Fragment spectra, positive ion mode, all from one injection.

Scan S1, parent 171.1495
55.055 11 C4H7+
72.045 89 C3H6NO+
83.086 24 C6H11+
89.072 100 C3H9N2O+
94.061 3
107.951 5
148.977 13
171.149 85 precursor
ID: C9H19N2O+; most likely C9H18N2O as [M+H]+. No structure assigned. Observed at 9.5 min.
Structure candidates for C9H18N2O [M+H]+, most likely first: 3-Cyclohexyl-1,1-dimethylurea, CN(C)C(=O)NC1CCCCC1: 28% | not listed: 72%

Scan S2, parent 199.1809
67.021 4
72.045 4 C3H6NO+
74.097 100 C4H12N+
83.086 5 C6H11+
87.919 4
100.076 34 C5H10NO+
177.118 4
199.180 25 precursor
ID: C11H23N2O+; most likely C11H22N2O as [M+H]+. No structure assigned. Class: Organic carbonic acids and derivatives. Observed at 9.5 min.
Structure candidates for C11H22N2O [M+H]+, most likely first: 3-cyclohexyl-1,1-diethylurea, CCN(CC)C(=O)NC1CCCCC1: 20% | not listed: 80%

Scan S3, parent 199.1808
65.024 3
72.045 5 C3H6NO+
74.097 100 C4H12N+
83.086 7 C6H11+
100.076 33 C5H10NO+
154.818 3
199.181 25 precursor
ID: C11H23N2O+; most likely C11H22N2O as [M+H]+. No structure assigned. Observed at 9.6 min.
Structure candidates for C11H22N2O [M+H]+, most likely first: 3-cyclohexyl-1,1-diethylurea, CCN(CC)C(=O)NC1CCCCC1: 20% | not listed: 80%

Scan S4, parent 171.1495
55.055 10 C4H7+
72.045 76 C3H6NO+
83.086 22 C6H11+
89.072 100 C3H9N2O+
89.941 3
142.147 3
148.977 12
171.150 80 precursor
ID: C9H19N2O+; most likely C9H18N2O as [M+H]+. No structure assigned. Observed at 9.7 min.
Structure candidates for C9H18N2O [M+H]+, most likely first: 3-Cyclohexyl-1,1-dimethylurea, CN(C)C(=O)NC1CCCCC1: 28% | not listed: 72%

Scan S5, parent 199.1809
65.950 3
69.070 5 C5H9+
72.045 7 C3H6NO+
74.097 100 C4H12N+
83.087 5 C6H11+
100.076 34 C5H10NO+
101.096 3
199.181 22 precursor
ID: C11H23N2O+; most likely C11H22N2O as [M+H]+. No structure assigned. Observed at 9.7 min.
Structure candidates for C11H22N2O [M+H]+, most likely first: 3-cyclohexyl-1,1-diethylurea, CCN(CC)C(=O)NC1CCCCC1: 20% | not listed: 80%

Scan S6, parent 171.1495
55.055 9 C4H7+
69.071 6 C5H9+
72.045 87 C3H6NO+
83.086 28 C6H11+
89.072 100 C3H9N2O+
107.951 3
130.966 4
148.977 10
171.149 89 precursor
ID: C9H19N2O+; most likely C9H18N2O as [M+H]+. No structure assigned. Observed at 9.7 min.
Structure candidates for C9H18N2O [M+H]+, most likely first: 3-Cyclohexyl-1,1-dimethylurea, CN(C)C(=O)NC1CCCCC1: 28% | not listed: 72%

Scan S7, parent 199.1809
72.045 6 C3H6NO+
74.097 100 C4H12N+
83.086 5 C6H11+
100.076 26 C5H10NO+
105.005 3
199.180 25 precursor
ID: C11H23N2O+; most likely C11H22N2O as [M+H]+. No structure assigned. Observed at 9.8 min.
Structure candidates for C11H22N2O [M+H]+, most likely first: 3-cyclohexyl-1,1-diethylurea, CCN(CC)C(=O)NC1CCCCC1: 20% | not listed: 80%

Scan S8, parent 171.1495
55.055 14 C4H7+
72.045 93 C3H6NO+
83.086 28 C6H11+
89.072 100 C3H9N2O+
113.885 4
116.082 4
117.837 3
148.977 12
171.149 95 precursor
ID: C9H19N2O+; most likely C9H18N2O as [M+H]+. No structure assigned. Observed at 9.8 min.
Structure candidates for C9H18N2O [M+H]+, most likely first: 3-Cyclohexyl-1,1-dimethylurea, CN(C)C(=O)NC1CCCCC1: 28% | not listed: 72%

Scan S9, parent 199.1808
50.014 3
72.045 8 C3H6NO+
74.097 100 C4H12N+
83.086 6 C6H11+
100.076 26 C5H10NO+
185.805 4
199.181 24 precursor
ID: C11H23N2O+; most likely C11H22N2O as [M+H]+. No structure assigned. Class: Organic carbonic acids and derivatives. Observed at 9.9 min.
Structure candidates for C11H22N2O [M+H]+, most likely first: 3-cyclohexyl-1,1-diethylurea, CCN(CC)C(=O)NC1CCCCC1: 20% | not listed: 80%

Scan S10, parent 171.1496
55.055 8 C4H7+
72.045 91 C3H6NO+
78.027 3
83.086 24 C6H11+
89.072 100 C3H9N2O+
112.042 3
125.962 4
131.882 3
148.977 13
171.150 81 precursor
ID: C9H19N2O+; most likely C9H18N2O as [M+H]+. No structure assigned. Observed at 9.9 min.
Structure candidates for C9H18N2O [M+H]+, most likely first: 3-Cyclohexyl-1,1-dimethylurea, CN(C)C(=O)NC1CCCCC1: 28% | not listed: 72%

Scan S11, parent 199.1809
72.045 7 C3H6NO+
74.097 100 C4H12N+
83.086 6 C6H11+
100.076 25 C5H10NO+
199.181 22 precursor
ID: C11H23N2O+; most likely C11H22N2O as [M+H]+. No structure assigned. Observed at 10.0 min.
Structure candidates for C11H22N2O [M+H]+, most likely first: 3-cyclohexyl-1,1-diethylurea, CCN(CC)C(=O)NC1CCCCC1: 20% | not listed: 80%

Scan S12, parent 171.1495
55.055 12 C4H7+
72.045 86 C3H6NO+
76.067 3
83.086 22 C6H11+
89.072 100 C3H9N2O+
130.966 5
148.977 12
171.150 77 precursor
ID: C9H19N2O+; most likely C9H18N2O as [M+H]+. No structure assigned. Observed at 10.0 min.
Structure candidates for C9H18N2O [M+H]+, most likely first: 3-Cyclohexyl-1,1-dimethylurea, CN(C)C(=O)NC1CCCCC1: 28% | not listed: 72%

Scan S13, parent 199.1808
64.951 4
69.071 4
72.045 5 C3H6NO+
74.097 100 C4H12N+
83.086 8 C6H11+
100.076 26 C5H10NO+
199.181 22 precursor
ID: C11H23N2O+; most likely C11H22N2O as [M+H]+. No structure assigned. Observed at 10.1 min.
Structure candidates for C11H22N2O [M+H]+, most likely first: 3-cyclohexyl-1,1-diethylurea, CCN(CC)C(=O)NC1CCCCC1: 20% | not listed: 80%

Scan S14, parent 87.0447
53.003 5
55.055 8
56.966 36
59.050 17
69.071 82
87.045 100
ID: Unassigned. Observed at 10.1 min.

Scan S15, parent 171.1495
55.055 11 C4H7+
72.045 86 C3H6NO+
83.086 24 C6H11+
89.072 100 C3H9N2O+
130.967 4
148.977 10
152.122 3
171.150 84 precursor
ID: C9H19N2O+; most likely C9H18N2O as [M+H]+. No structure assigned. Observed at 10.1 min.
Structure candidates for C9H18N2O [M+H]+, most likely first: 3-Cyclohexyl-1,1-dimethylurea, CN(C)C(=O)NC1CCCCC1: 28% | not listed: 72%

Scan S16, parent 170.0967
53.030 3
92.050 15 C6H6N+
93.058 12 C6H7N+•
94.094 3
170.097 100 precursor
ID: Ion formula C12H12N+; adduct and structure open. Observed at 10.1 min.

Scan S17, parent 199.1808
72.045 6 C3H6NO+
74.097 100 C4H12N+
83.086 6 C6H11+
100.076 29 C5H10NO+
199.181 26 precursor
ID: C11H23N2O+; most likely C11H22N2O as [M+H]+. No structure assigned. Observed at 10.2 min.
Structure candidates for C11H22N2O [M+H]+, most likely first: 3-cyclohexyl-1,1-diethylurea, CCN(CC)C(=O)NC1CCCCC1: 20% | not listed: 80%

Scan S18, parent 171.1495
55.055 8 C4H7+
69.071 5 C5H9+
72.045 84 C3H6NO+
78.078 3
83.086 25 C6H11+
85.050 3
89.072 100 C3H9N2O+
148.977 10
171.150 82 precursor
ID: C9H19N2O+; most likely C9H18N2O as [M+H]+. No structure assigned. Observed at 10.2 min.
Structure candidates for C9H18N2O [M+H]+, most likely first: 3-Cyclohexyl-1,1-dimethylurea, CN(C)C(=O)NC1CCCCC1: 28% | not listed: 72%

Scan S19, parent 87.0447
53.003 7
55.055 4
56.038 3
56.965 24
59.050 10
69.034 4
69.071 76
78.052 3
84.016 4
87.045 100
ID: No confident match or formula. Observed at 10.2 min.

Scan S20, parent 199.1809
66.048 3
69.071 4
71.091 3
72.045 7 C3H6NO+
74.097 100 C4H12N+
83.086 6 C6H11+
88.046 3
100.076 30 C5H10NO+
199.181 22 precursor
ID: C11H23N2O+; most likely C11H22N2O as [M+H]+. No structure assigned. Observed at 10.3 min.
Structure candidates for C11H22N2O [M+H]+, most likely first: 3-cyclohexyl-1,1-diethylurea, CCN(CC)C(=O)NC1CCCCC1: 20% | not listed: 80%

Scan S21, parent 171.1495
55.055 11 C4H7+
69.070 3
72.045 86 C3H6NO+
83.086 19 C6H11+
89.072 100 C3H9N2O+
89.941 3
148.977 13
171.150 84 precursor
ID: C9H19N2O+; most likely C9H18N2O as [M+H]+. No structure assigned. Observed at 10.3 min.
Structure candidates for C9H18N2O [M+H]+, most likely first: 3-Cyclohexyl-1,1-dimethylurea, CN(C)C(=O)NC1CCCCC1: 28% | not listed: 72%

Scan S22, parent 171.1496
55.055 14 C4H7+
69.071 4 C5H9+
72.045 94 C3H6NO+
75.904 3
83.086 28 C6H11+
89.072 100 C3H9N2O+
111.964 3
125.961 4
148.977 15
171.149 91 precursor
ID: C9H19N2O+; most likely C9H18N2O as [M+H]+. No structure assigned. Observed at 10.4 min.
Structure candidates for C9H18N2O [M+H]+, most likely first: 3-Cyclohexyl-1,1-dimethylurea, CN(C)C(=O)NC1CCCCC1: 28% | not listed: 72%

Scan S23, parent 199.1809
72.045 6 C3H6NO+
74.097 100 C4H12N+
83.086 6 C6H11+
100.076 22 C5H10NO+
199.181 26 precursor
ID: C11H23N2O+; most likely C11H22N2O as [M+H]+. No structure assigned. Observed at 10.4 min.
Structure candidates for C11H22N2O [M+H]+, most likely first: 3-cyclohexyl-1,1-diethylurea, CCN(CC)C(=O)NC1CCCCC1: 20% | not listed: 80%

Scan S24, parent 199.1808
60.064 3
61.897 3
63.961 3
72.045 6 C3H6NO+
74.097 100 C4H12N+
83.086 6 C6H11+
86.007 3
100.076 33 C5H10NO+
194.945 6
199.181 22 precursor
ID: C11H23N2O+; most likely C11H22N2O as [M+H]+. No structure assigned. Observed at 10.5 min.
Structure candidates for C11H22N2O [M+H]+, most likely first: 3-cyclohexyl-1,1-diethylurea, CCN(CC)C(=O)NC1CCCCC1: 20% | not listed: 80%

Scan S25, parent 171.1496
55.055 11 C4H7+
66.887 3
69.071 4 C5H9+
72.045 93 C3H6NO+
73.030 3
83.086 27 C6H11+
89.072 100 C3H9N2O+
148.977 13
171.150 89 precursor
ID: C9H19N2O+; most likely C9H18N2O as [M+H]+. No structure assigned. Observed at 10.5 min.
Structure candidates for C9H18N2O [M+H]+, most likely first: 3-Cyclohexyl-1,1-dimethylurea, CN(C)C(=O)NC1CCCCC1: 28% | not listed: 72%

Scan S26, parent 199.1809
55.055 4
72.045 6 C3H6NO+
74.097 100 C4H12N+
83.086 9 C6H11+
97.102 4 C7H13+
100.076 34 C5H10NO+
119.942 3
199.181 27 precursor
ID: C11H23N2O+; most likely C11H22N2O as [M+H]+. No structure assigned. Observed at 10.6 min.
Structure candidates for C11H22N2O [M+H]+, most likely first: 3-cyclohexyl-1,1-diethylurea, CCN(CC)C(=O)NC1CCCCC1: 20% | not listed: 80%

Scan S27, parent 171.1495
55.055 10 C4H7+
55.072 3
72.045 87 C3H6NO+
83.086 21 C6H11+
89.072 100 C3H9N2O+
130.967 5
148.977 11
171.149 86 precursor
ID: C9H19N2O+; most likely C9H18N2O as [M+H]+. No structure assigned. Observed at 10.6 min.
Structure candidates for C9H18N2O [M+H]+, most likely first: 3-Cyclohexyl-1,1-dimethylurea, CN(C)C(=O)NC1CCCCC1: 28% | not listed: 72%

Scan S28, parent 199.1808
55.055 4 C4H7+
72.045 5 C3H6NO+
74.097 100 C4H12N+
83.086 8 C6H11+
100.076 29 C5H10NO+
178.866 4
199.181 25 precursor
ID: C11H23N2O+; most likely C11H22N2O as [M+H]+. No structure assigned. Class: Organic carbonic acids and derivatives. Observed at 10.6 min.
Structure candidates for C11H22N2O [M+H]+, most likely first: 3-cyclohexyl-1,1-diethylurea, CCN(CC)C(=O)NC1CCCCC1: 20% | not listed: 80%

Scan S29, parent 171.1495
54.021 3
55.055 11 C4H7+
62.929 3
69.071 6 C5H9+
72.045 88 C3H6NO+
83.086 29 C6H11+
89.072 100 C3H9N2O+
148.977 8
171.150 86 precursor
ID: C9H19N2O+; most likely C9H18N2O as [M+H]+. No structure assigned. Observed at 10.7 min.
Structure candidates for C9H18N2O [M+H]+, most likely first: 3-Cyclohexyl-1,1-dimethylurea, CN(C)C(=O)NC1CCCCC1: 28% | not listed: 72%

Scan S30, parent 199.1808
67.085 3
69.071 4
72.045 6 C3H6NO+
74.097 100 C4H12N+
83.086 6 C6H11+
86.035 4
92.033 3
100.076 31 C5H10NO+
199.181 26 precursor
ID: C11H23N2O+; most likely C11H22N2O as [M+H]+. No structure assigned. Class: Organic carbonic acids and derivatives. Observed at 10.7 min.
Structure candidates for C11H22N2O [M+H]+, most likely first: 3-cyclohexyl-1,1-diethylurea, CCN(CC)C(=O)NC1CCCCC1: 20% | not listed: 80%

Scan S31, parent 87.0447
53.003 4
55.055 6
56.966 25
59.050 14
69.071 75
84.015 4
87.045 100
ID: Not annotated. Observed at 10.8 min.

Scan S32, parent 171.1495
55.055 11 C4H7+
60.955 2
69.071 3
72.045 81 C3H6NO+
83.086 22 C6H11+
89.072 100 C3H9N2O+
116.154 3
125.961 3
142.165 3
148.977 10
153.977 3
171.150 80 precursor
ID: C9H19N2O+; most likely C9H18N2O as [M+H]+. No structure assigned. Observed at 10.8 min.
Structure candidates for C9H18N2O [M+H]+, most likely first: 3-Cyclohexyl-1,1-dimethylurea, CN(C)C(=O)NC1CCCCC1: 28% | not listed: 72%

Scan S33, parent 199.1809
53.909 3
63.045 3
69.071 5 C5H9+
72.045 6 C3H6NO+
74.097 100 C4H12N+
83.086 9 C6H11+
100.076 28 C5H10NO+
108.052 3
199.180 22 precursor
ID: C11H23N2O+; most likely C11H22N2O as [M+H]+. No structure assigned. Class: Organic carbonic acids and derivatives. Observed at 10.8 min.
Structure candidates for C11H22N2O [M+H]+, most likely first: 3-cyclohexyl-1,1-diethylurea, CCN(CC)C(=O)NC1CCCCC1: 20% | not listed: 80%

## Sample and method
Instrument: Q Exactive HF
Study design: Native metabolomics: purified E.coli CutA protein was flow-injected against cell extracts to find bound small molecules. Extracts came from E.coli BW25113 and Synechococcus elongatus PCC 7942, wild type or cutA deletion, extracted with 20% or 80% methanol, with medium controls.
Run type: blank
Dataset: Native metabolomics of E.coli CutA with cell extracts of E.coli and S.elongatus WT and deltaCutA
